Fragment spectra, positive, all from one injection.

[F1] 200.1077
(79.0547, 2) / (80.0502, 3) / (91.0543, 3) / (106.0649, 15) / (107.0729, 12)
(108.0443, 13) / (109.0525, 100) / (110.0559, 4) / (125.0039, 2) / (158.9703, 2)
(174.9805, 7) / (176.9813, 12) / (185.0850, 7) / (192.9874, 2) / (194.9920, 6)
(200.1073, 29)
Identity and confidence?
Ion C13H14NO+, likely [M+H]+ of C13H13NO; structure open. Likely class: Benzene and substituted derivatives. It comes off at 5.1 min.
Fragment ions: 200.1073 precursor | 108.0443 C6H6NO+ | 106.0649 C7H8N+

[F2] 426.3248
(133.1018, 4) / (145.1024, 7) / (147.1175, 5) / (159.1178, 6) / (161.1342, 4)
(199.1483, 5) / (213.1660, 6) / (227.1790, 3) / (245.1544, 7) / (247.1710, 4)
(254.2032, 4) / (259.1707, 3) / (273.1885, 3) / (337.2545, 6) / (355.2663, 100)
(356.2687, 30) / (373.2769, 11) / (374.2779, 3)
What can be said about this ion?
C24H40O5, [M+NH4]+: cholic acid or an isomer (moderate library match). CC(CCC(=O)O)C1CCC2C3C(O)CC4CC(O)CCC4(C)C3CC(O)C12C. It comes off at 5.2 min.
Fragment ions: 373.2769 C24H37O3+ | 355.2663 C24H35O2+ | 337.2545 C24H33O+ | 227.1790 C17H23+ | 213.1660 C16H21+ | 199.1483 C15H19+ | 161.1342 C12H17+ | 159.1178 C12H15+ | 147.1175 C11H15+ | 145.1024 C11H13+ | 133.1018 C10H13+

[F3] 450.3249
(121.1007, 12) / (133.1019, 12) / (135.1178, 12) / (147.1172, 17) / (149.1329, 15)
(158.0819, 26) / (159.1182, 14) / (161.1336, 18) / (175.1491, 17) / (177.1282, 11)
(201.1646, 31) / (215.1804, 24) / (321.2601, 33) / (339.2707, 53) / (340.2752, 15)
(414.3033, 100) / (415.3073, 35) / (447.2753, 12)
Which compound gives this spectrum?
Tentative: glycodeoxycholic acid (C26H43NO5, [M+H]+), CC(CCC(=O)NCC(=O)O)C1CCC2C3CCC4CC(O)CCC4(C)C3CC(O)C12C, or a close isomer. The isomer Glycoursodeoxycholic acid (CC(CCC(O)=NCC(=O)O)C1CCC2C3C(O)CC4CC(O)CCC4(C)C3CCC12C) fits about as well. It comes off at 5.2 min.
Fragment ions: 414.3033 C26H40NO3+ | 339.2707 C24H35O+ | 321.2601 C24H33+ | 215.1804 C16H23+ | 201.1646 C15H21+ | 177.1282 C12H17O+ | 175.1491 C13H19+ | 161.1336 C12H17+ | 159.1182 C12H15+ | 158.0819 C7H12NO3+ | 149.1329 C11H17+ | 147.1172 C11H15+ | 135.1178 C10H15+ | 133.1019 C10H13+ | 121.1007 C9H13+

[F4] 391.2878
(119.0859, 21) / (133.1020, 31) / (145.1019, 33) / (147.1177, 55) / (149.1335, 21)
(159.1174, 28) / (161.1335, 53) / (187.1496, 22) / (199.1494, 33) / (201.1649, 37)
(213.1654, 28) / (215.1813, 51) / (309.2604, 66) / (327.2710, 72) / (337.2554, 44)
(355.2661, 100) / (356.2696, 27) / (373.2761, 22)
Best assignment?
C24H38O4, seen as [M+H]+. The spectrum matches 12-Ketolithocholic acid, CC(CCC(=O)O)C1CCC2C3CCC4CC(O)CCC4(C)C3CC(=O)C12C (MSI level 2). It comes off at 5.4 min.
Fragment ions: 373.2761 C24H37O3+ | 355.2661 C24H35O2+ | 337.2554 C24H33O+ | 327.2710 C23H35O+ | 309.2604 C23H33+ | 215.1813 C16H23+ | 213.1654 C16H21+ | 201.1649 C15H21+ | 199.1494 C15H19+ | 187.1496 C14H19+ | 161.1335 C12H17+ | 159.1174 C12H15+ | 149.1335 C11H17+ | 147.1177 C11H15+ | 145.1019 C11H13+ | 133.1020 C10H13+ | 119.0859 C9H11+

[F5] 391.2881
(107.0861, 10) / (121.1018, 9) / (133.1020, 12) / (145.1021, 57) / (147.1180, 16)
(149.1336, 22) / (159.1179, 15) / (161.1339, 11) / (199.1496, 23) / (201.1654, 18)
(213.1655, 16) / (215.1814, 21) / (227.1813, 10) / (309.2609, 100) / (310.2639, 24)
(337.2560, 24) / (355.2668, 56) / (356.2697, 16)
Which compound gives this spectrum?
[M+H]+, C24H38O4, CC(CCC(=O)O)C1CCC2C3CCC4CC(O)CCC4(C)C3CC(=O)C12C, 12-Ketolithocholic acid [level 2]. It comes off at 5.6 min.
Fragment ions: 355.2668 C24H35O2+ | 337.2560 C24H33O+ | 309.2609 C23H33+ | 227.1813 C17H23+ | 215.1814 C16H23+ | 213.1655 C16H21+ | 201.1654 C15H21+ | 199.1496 C15H19+ | 161.1339 C12H17+ | 159.1179 C12H15+ | 149.1336 C11H17+ | 147.1180 C11H15+ | 145.1021 C11H13+ | 133.1020 C10H13+ | 121.1018 C9H13+ | 107.0861 C8H11+

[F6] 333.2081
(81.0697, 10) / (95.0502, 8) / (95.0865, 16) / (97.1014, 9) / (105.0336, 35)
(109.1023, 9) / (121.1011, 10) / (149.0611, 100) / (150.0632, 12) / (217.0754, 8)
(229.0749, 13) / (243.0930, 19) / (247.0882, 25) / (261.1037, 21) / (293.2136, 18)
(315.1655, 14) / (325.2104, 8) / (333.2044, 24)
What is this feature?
Ion formula C18H30NaO4+; adduct and structure open. This ion alone may not settle the call. It comes off at 6.2 min.
Fragment ions: 333.2044 precursor | 293.2136 C18H29O3+ | 149.0611 C9H9O2+ | 121.1011 C9H13+ | 109.1023 C8H13+ | 105.0336 C7H5O+ | 97.1014 C7H13+ | 95.0865 C7H11+ | 95.0502 C6H7O+ | 81.0697 C6H9+

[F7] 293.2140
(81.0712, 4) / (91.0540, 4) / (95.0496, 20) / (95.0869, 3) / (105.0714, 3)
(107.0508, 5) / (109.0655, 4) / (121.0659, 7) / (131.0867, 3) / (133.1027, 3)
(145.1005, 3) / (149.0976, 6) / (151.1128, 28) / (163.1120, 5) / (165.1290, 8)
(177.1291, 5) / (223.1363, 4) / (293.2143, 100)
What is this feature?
Ion formula C18H29O3+; adduct and structure open. Possibly an in-source product of F6. It comes off at 6.2 min.
Fragment ions: 293.2143 precursor | 177.1291 C12H17O+ | 165.1290 C11H17O+ | 163.1120 C11H15O+ | 151.1128 C10H15O+ | 149.0976 C10H13O+ | 145.1005 C11H13+ | 133.1027 C10H13+ | 131.0867 C10H11+ | 121.0659 C8H9O+ | 109.0655 C7H9O+ | 107.0508 C7H7O+ | 105.0714 C8H9+ | 95.0869 C7H11+ | 95.0496 C6H7O+ | 91.0540 C7H7+ | 81.0712 C6H9+

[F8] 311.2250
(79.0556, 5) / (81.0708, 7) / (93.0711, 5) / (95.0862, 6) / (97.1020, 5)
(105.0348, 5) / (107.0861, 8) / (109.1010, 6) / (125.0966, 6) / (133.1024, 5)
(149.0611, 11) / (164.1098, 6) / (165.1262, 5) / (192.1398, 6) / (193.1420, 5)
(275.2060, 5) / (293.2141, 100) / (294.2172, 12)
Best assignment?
Ion formula C18H31O4+; adduct and structure open. It comes off at 6.3 min.
Fragment ions: 293.2141 C18H29O3+ | 193.1420 C9H21O4+ | 165.1262 C11H17O+ | 149.0611 C9H9O2+ | 133.1024 C10H13+ | 125.0966 C8H13O+ | 109.1010 C8H13+ | 107.0861 C8H11+ | 105.0348 C7H5O+ | 97.1020 C7H13+ | 95.0862 C7H11+ | 93.0711 C7H9+ | 81.0708 C6H9+ | 79.0556 C6H7+

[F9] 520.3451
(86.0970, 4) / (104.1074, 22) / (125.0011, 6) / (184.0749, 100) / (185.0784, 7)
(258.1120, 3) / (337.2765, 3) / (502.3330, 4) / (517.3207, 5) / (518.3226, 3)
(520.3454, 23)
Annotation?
Fragments are those of a lysophosphatidylcholine. Mass fits LPC 18:2, C26H50NO7P, as [M+H]+. It comes off at 6.3 min.
Fragment ions: 520.3454 precursor | 125.0011 C2H6O4P+ | 104.1074 C5H14NO+ | 86.0970 C5H12N+

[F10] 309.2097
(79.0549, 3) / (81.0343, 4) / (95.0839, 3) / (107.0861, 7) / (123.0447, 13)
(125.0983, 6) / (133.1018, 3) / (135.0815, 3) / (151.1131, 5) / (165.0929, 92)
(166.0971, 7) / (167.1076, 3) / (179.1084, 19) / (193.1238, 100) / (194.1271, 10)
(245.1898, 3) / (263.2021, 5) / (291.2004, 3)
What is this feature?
Ion formula C18H29O4+; adduct and structure open. It comes off at 6.4 min.
Fragment ions: 263.2021 C17H27O2+ | 193.1238 C12H17O2+ | 179.1084 C11H15O2+ | 165.0929 C10H13O2+ | 151.1131 C10H15O+ | 125.0983 C8H13O+ | 123.0447 C7H7O2+ | 107.0861 C8H11+ | 81.0343 C5H5O+

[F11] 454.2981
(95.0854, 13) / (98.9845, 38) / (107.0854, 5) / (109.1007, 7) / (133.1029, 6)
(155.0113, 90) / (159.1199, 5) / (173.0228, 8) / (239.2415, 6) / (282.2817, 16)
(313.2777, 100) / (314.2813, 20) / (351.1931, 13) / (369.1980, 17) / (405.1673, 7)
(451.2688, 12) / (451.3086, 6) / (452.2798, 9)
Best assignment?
Fragments are those of a lysophosphatidylethanolamine. Mass fits LPE 16:0, C21H44NO7P, as [M+H]+. It comes off at 6.4 min.
Fragment ions: 351.1931 C16H32O6P+ | 313.2777 C19H37O3+ | 282.2817 C18H36NO+ | 133.1029 C10H13+ | 109.1007 C8H13+ | 107.0854 C8H11+ | 98.9845 H4O4P+ | 95.0854 C7H11+

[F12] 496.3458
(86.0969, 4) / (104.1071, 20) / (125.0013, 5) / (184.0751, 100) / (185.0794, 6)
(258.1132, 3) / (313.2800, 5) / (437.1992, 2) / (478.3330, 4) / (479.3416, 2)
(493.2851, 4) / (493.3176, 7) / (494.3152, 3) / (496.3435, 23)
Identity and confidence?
Fragments are those of a lysophosphatidylcholine. Mass fits LPC 16:0, C24H50NO7P, as [M+H]+. It comes off at 6.5 min.
Fragment ions: 496.3435 precursor | 125.0013 C2H6O4P+ | 104.1071 C5H14NO+

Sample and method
Sample origin: Homo sapiens
Mass spectrometer: impact
Study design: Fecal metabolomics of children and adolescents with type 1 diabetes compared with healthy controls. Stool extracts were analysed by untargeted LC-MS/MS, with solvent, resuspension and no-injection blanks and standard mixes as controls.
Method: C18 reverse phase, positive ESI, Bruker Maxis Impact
Clinical group: type 1 diabetes
Material: feces
Extract: methanol-water (1:1)
Study: SEED Grants - - Fecal
Repository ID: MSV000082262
